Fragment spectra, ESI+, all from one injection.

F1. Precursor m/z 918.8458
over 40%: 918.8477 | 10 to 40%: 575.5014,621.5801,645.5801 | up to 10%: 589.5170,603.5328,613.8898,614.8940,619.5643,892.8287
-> The ion is C58H112NO6+. Class: Glycerolipids. Estimated probability 0.99. Elutes at 11.0 min.
Annotated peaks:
- 918.8477 precursor
- 892.8287 C56H110NO6+ (loss of C2H2)
- 645.5801 C42H77O4+
- 621.5801 C40H77O4+
- 619.5643 C40H75O4+
- 603.5328 C39H71O4+
- 589.5170 C38H69O4+
- 575.5014 C37H67O4+

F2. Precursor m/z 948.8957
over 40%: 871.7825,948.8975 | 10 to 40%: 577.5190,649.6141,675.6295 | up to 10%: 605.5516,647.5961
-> Level 3: TG 57:1 | C60H114O6 | [M+NH4]+. Sum composition; the individual chains are not resolved. Elutes at 11.5 min.
Annotated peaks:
- 948.8975 precursor
- 675.6295 C44H83O4+
- 649.6141 C42H81O4+
- 647.5961 C42H79O4+
- 605.5516 C39H73O4+
- 577.5190 C37H69O4+

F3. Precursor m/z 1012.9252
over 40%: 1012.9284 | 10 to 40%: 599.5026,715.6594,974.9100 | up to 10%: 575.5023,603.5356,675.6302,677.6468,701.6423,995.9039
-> The ion is C65H122NO6+. Estimated probability 1.00. Elutes at 11.5 min.
Annotated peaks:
- 1012.9284 precursor
- 995.9039 C65H119O6+ (loss of NH3)
- 974.9100 C62H120NO6+ (loss of C3H2)
- 715.6594 C47H87O4+
- 701.6423 C46H85O4+
- 675.6302 C44H83O4+
- 603.5356 C39H71O4+
- 599.5026 C39H67O4+
- 575.5023 C37H67O4+

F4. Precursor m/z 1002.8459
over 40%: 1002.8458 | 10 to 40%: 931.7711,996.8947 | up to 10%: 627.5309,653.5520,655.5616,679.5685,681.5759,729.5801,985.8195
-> Lipid: TG 62:9 (C65H108O6, [M+NH4]+). Elutes at 10.6 min.
Annotated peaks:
- 1002.8458 precursor
- 985.8195 C65H109O6+ (loss of NH3)
- 931.7711 C61H103O6+ (loss of C4H9N)
- 729.5801 C49H77O4+
- 681.5759 C45H77O4+
- 679.5685 C45H75O4+
- 655.5616 C43H75O4+
- 627.5309 C41H71O4+

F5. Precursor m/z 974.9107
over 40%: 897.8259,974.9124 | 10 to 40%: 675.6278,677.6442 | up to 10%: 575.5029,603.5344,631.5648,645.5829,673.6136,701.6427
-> Level 3: TG 59:2 | C62H116O6 | [M+NH4]+. Sum composition; the individual chains are not resolved. Possibly an in-source product of F3. Elutes at 11.5 min.
Annotated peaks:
- 974.9124 precursor
- 897.8259 C59H109O5+ (loss of C3H11NO)
- 701.6427 C46H85O4+
- 677.6442 C44H85O4+
- 675.6278 C44H83O4+
- 673.6136 C44H81O4+
- 631.5648 C41H75O4+
- 603.5344 C39H71O4+
- 575.5029 C37H67O4+

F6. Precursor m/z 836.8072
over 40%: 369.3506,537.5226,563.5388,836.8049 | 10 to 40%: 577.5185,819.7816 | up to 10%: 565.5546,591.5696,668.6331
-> Best ion formula, uncertain: C53H106NO5+. Elutes at 11.0 min.
Annotated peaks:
- 836.8049 precursor
- 819.7816 C53H103O5+ (loss of NH3)
- 565.5546 C37H73O3+
- 563.5388 C37H71O3+
- 537.5226 C35H69O3+
- 369.3506 C27H45+

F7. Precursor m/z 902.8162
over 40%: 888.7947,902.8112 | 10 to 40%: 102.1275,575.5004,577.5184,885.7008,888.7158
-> The ion is C57H108NO6+. Estimated probability 1.00. Elutes at 10.0 min.
Annotated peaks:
- 902.8112 precursor
- 888.7947 C56H106NO6+ (loss of CH2)
- 577.5184 C37H69O4+
- 575.5004 C37H67O4+

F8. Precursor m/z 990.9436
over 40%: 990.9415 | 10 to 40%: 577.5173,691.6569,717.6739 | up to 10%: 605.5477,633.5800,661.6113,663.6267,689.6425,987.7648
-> Level 3: TG 60:1 | C63H120O6 | [M+NH4]+. Only the total of carbons and double bonds is known. Elutes at 12.0 min.
Annotated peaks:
- 990.9415 precursor
- 717.6739 C47H89O4+
- 691.6569 C45H87O4+
- 689.6425 C45H85O4+
- 663.6267 C43H83O4+
- 661.6113 C43H81O4+
- 633.5800 C41H77O4+
- 605.5477 C39H73O4+
- 577.5173 C37H69O4+

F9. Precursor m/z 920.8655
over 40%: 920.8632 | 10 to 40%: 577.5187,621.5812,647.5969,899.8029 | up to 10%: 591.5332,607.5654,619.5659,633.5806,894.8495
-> [M+NH4]+ of TG 55:1, C58H110O6 (rule-based lipid annotation). Elutes at 11.2 min.
Annotated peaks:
- 920.8632 precursor
- 894.8495 C56H112NO6+ (loss of C2H2)
- 647.5969 C42H79O4+
- 633.5806 C41H77O4+
- 621.5812 C40H77O4+
- 619.5659 C40H75O4+
- 607.5654 C39H75O4+
- 591.5332 C38H71O4+
- 577.5187 C37H69O4+

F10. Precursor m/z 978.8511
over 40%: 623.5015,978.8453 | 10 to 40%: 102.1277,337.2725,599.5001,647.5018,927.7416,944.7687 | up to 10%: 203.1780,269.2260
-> C63H112NO6+; most likely C63H108O6 as [M+NH4]+. No structure assigned. Class: Glycerolipids. Estimated probability 0.98. Elutes at 10.0 min.
Annotated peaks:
- 978.8453 precursor
- 623.5015 C41H67O4+
- 599.5001 C39H67O4+
- 337.2725 C21H37O3+
- 269.2260 C20H29+
- 203.1780 C15H23+

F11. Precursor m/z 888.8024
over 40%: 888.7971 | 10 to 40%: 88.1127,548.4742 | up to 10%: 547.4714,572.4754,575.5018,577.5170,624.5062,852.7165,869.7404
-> The ion is C56H106NO6+. Estimated probability 0.98. Elutes at 10.0 min.
Annotated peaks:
- 888.7971 precursor
- 577.5170 C37H69O4+
- 575.5018 C37H67O4+
- 572.4754 C37H64O4+•
- 547.4714 C35H63O4+

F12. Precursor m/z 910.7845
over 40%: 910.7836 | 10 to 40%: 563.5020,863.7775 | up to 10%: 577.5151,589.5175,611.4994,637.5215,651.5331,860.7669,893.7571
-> Best ion formula, uncertain: C58H104NO6+. Elutes at 10.4 min.
Annotated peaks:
- 910.7836 precursor
- 893.7571 C58H101O6+ (loss of NH3)
- 860.7669 C54H102NO6+ (loss of C4H2)
- 651.5331 C43H71O4+
- 637.5215 C42H69O4+
- 611.4994 C40H67O4+
- 589.5175 C38H69O4+
- 577.5151 C37H69O4+
- 563.5020 C36H67O4+

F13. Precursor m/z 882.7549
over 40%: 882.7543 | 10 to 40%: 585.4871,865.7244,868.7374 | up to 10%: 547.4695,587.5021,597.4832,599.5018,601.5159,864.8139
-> The ion is C56H100NO6+. Estimated probability 0.99. Elutes at 10.0 min.
Annotated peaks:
- 882.7543 precursor
- 868.7374 C55H98NO6+ (loss of CH2)
- 865.7244 C56H97O6+ (loss of NH3)
- 601.5159 C39H69O4+
- 599.5018 C39H67O4+
- 597.4832 C39H65O4+
- 587.5021 C38H67O4+
- 585.4871 C38H65O4+
- 547.4695 C35H63O4+

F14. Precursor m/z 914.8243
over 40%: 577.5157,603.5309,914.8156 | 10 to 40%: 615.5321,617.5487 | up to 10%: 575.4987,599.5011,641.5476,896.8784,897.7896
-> C58H108NO6+; most likely C58H104O6 as [M+NH4]+. No structure assigned. Class: Glycerolipids. Estimated probability 0.95. Elutes at 10.7 min.
Annotated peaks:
- 914.8156 precursor
- 897.7896 C58H105O6+ (loss of NH3)
- 641.5476 C42H73O4+
- 617.5487 C40H73O4+
- 615.5321 C40H71O4+
- 603.5309 C39H71O4+
- 599.5011 C39H67O4+
- 577.5157 C37H69O4+
- 575.4987 C37H67O4+

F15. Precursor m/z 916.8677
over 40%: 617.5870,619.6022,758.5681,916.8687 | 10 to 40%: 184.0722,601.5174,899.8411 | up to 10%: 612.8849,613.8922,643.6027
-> Best ion formula, uncertain: C59H114NO5+. Elutes at 11.4 min.
Annotated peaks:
- 916.8687 precursor
- 899.8411 C59H111O5+ (loss of NH3)
- 643.6027 C43H79O3+
- 619.6022 C41H79O3+
- 617.5870 C41H77O3+
- 184.0722 C9H12O4+•

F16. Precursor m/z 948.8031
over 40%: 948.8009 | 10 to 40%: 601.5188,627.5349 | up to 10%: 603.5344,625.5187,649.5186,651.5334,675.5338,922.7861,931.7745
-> The ion is C61H106NO6+. Estimated probability 0.99. Elutes at 10.4 min.
Annotated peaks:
- 948.8009 precursor
- 931.7745 C61H103O6+ (loss of NH3)
- 922.7861 C59H104NO6+ (loss of C2H2)
- 675.5338 C45H71O4+
- 651.5334 C43H71O4+
- 649.5186 C43H69O4+
- 627.5349 C41H71O4+
- 625.5187 C41H69O4+
- 603.5344 C39H71O4+
- 601.5188 C39H69O4+

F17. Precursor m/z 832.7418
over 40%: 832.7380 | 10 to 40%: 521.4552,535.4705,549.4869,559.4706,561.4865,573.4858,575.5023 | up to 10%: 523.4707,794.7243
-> The ion is C52H98NO6+. Estimated probability 1.00. Elutes at 10.1 min.
Annotated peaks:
- 832.7380 precursor
- 794.7243 C49H96NO6+ (loss of C3H2)
- 575.5023 C37H67O4+
- 573.4858 C37H65O4+
- 561.4865 C36H65O4+
- 559.4706 C36H63O4+
- 549.4869 C35H65O4+
- 535.4705 C34H63O4+
- 523.4707 C33H63O4+
- 521.4552 C33H61O4+

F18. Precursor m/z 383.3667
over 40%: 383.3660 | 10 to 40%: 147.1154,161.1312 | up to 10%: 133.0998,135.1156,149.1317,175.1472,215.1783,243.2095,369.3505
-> The ion is C28H47+. Estimated probability 0.97. Elutes at 10.8 min.
Structure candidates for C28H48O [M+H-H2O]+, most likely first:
- Campesterol, CC(C)C(C)CCC(C)C1CCC2C3CC=C4CC(O)CCC4(C)C3CCC12C: 8%
- CCC(C)CCCC(C)C1CCC2C3CC=C4CC(O)CCC4(C)C3CCC12C: 4%
- something else: 88%
Annotated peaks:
- 383.3660 precursor
- 369.3505 C27H45+ (loss of CH2)
- 243.2095 C18H27+
- 215.1783 C16H23+
- 175.1472 C13H19+
- 161.1312 C12H17+
- 149.1317 C11H17+
- 147.1154 C11H15+
- 135.1156 C10H15+
- 133.0998 C10H13+

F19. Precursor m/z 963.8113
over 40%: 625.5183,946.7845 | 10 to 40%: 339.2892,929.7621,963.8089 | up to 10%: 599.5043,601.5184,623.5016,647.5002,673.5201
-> The ion is C61H107N2O6+. This ion alone may not settle the call. Estimated probability 0.93. Elutes at 10.2 min.
Annotated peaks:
- 963.8089 precursor
- 946.7845 C61H104NO6+ (loss of NH3)
- 929.7621 C60H101N2O5+ (loss of CH6O)
- 625.5183 C41H69O4+
- 601.5184 C39H69O4+
- 599.5043 C39H67O4+
- 339.2892 C21H39O3+

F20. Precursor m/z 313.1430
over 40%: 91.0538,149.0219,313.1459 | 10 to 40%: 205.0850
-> The ion is C19H21O4+. Estimated probability 1.00. Elutes at 17.9 min.
Annotated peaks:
- 313.1459 precursor
- 205.0850 C12H13O3+
- 149.0219 C8H5O3+
- 91.0538 C7H7+

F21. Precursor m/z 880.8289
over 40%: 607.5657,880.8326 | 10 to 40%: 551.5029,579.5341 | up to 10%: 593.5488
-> [M+NH4]+ of TG 52:0, C55H106O6 (rule-based lipid annotation). Only the total of carbons and double bonds is known. Elutes at 11.1 min.
Annotated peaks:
- 880.8326 precursor
- 607.5657 C39H75O4+
- 593.5488 C38H73O4+
- 579.5341 C37H71O4+
- 551.5029 C35H67O4+

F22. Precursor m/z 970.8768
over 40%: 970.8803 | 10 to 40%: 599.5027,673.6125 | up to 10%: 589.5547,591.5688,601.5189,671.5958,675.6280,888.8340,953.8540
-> Level 3: TG 59:4 | C62H112O6 | [M+NH4]+. Elutes at 11.1 min.
Annotated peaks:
- 970.8803 precursor
- 953.8540 C62H113O6+ (loss of NH3)
- 888.8340 C57H110NO5+ (loss of C5H6O)
- 675.6280 C44H83O4+
- 673.6125 C44H81O4+
- 671.5958 C44H79O4+
- 601.5189 C39H69O4+
- 599.5027 C39H67O4+
- 591.5688 C39H75O3+
- 589.5547 C39H73O3+

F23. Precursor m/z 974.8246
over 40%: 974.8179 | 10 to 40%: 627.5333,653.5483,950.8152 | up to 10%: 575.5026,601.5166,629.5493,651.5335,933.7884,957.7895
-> Best ion formula, uncertain: C63H108NO6+. Elutes at 10.4 min.
Annotated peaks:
- 974.8179 precursor
- 957.7895 C63H105O6+ (loss of NH3)
- 933.7884 C61H105O6+ (loss of C2H3N)
- 653.5483 C43H73O4+
- 651.5335 C43H71O4+
- 629.5493 C41H73O4+
- 627.5333 C41H71O4+
- 601.5166 C39H69O4+
- 575.5026 C37H67O4+

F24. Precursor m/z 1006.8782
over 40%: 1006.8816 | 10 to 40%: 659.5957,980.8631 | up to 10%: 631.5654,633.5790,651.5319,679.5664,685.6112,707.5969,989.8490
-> The ion is C65H116NO6+. Estimated probability 0.98. Elutes at 10.9 min.
Annotated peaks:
- 1006.8816 precursor
- 989.8490 C65H113O6+ (loss of NH3)
- 980.8631 C63H114NO6+ (loss of C2H2)
- 707.5969 C47H79O4+
- 685.6112 C45H81O4+
- 679.5664 C45H75O4+
- 659.5957 C43H79O4+
- 651.5319 C43H71O4+
- 633.5790 C41H77O4+
- 631.5654 C41H75O4+

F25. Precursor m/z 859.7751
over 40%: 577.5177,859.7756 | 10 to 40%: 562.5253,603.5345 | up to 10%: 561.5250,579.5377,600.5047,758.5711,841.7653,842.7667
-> C55H103O6+; most likely C55H102O6 as [M+H]+. No structure assigned. Estimated probability 0.96. Elutes at 10.7 min.
Annotated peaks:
- 859.7756 precursor
- 841.7653 C55H101O5+ (loss of H2O)
- 603.5345 C39H71O4+
- 577.5177 C37H69O4+
- 561.5250 C37H69O3+

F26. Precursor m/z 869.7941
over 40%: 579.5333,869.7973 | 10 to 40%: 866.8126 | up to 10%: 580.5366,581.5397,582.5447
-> Best ion formula, uncertain: C55H106NaO5+. Elutes at 11.3 min.

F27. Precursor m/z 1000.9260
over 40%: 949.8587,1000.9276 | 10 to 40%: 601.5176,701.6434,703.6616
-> Lipid: TG 61:3 (C64H118O6, [M+NH4]+). Only the total of carbons and double bonds is known. Elutes at 11.6 min.
Annotated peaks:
- 1000.9276 precursor
- 703.6616 C46H87O4+
- 701.6434 C46H85O4+
- 601.5176 C39H69O4+

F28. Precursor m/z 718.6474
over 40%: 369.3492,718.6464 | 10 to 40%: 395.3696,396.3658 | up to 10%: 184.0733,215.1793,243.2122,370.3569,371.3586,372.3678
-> [M+NH4]+ of CE 22:4, C49H80O2 (rule-based lipid annotation). Elutes at 10.6 min.
Annotated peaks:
- 718.6464 precursor
- 369.3492 C27H45+
- 215.1793 C16H23+

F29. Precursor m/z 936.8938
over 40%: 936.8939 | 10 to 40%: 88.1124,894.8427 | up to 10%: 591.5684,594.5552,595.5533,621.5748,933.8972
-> The ion is C59H118NO6+. Estimated probability 0.99. Elutes at 11.0 min.
Annotated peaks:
- 936.8939 precursor
- 894.8427 C56H112NO6+ (loss of C3H6)
- 591.5684 C39H75O3+

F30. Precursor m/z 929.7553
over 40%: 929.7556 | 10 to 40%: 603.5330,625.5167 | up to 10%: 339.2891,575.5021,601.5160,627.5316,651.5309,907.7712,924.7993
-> Best ion formula, uncertain: C59H102NaO6+. Elutes at 10.4 min.
Annotated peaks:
- 929.7556 precursor
- 339.2891 C21H39O3+

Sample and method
Sample origin: Mus musculus
This injection: time: 10 months; material: plasma; treatment: maternal control diet, no BPA
Title: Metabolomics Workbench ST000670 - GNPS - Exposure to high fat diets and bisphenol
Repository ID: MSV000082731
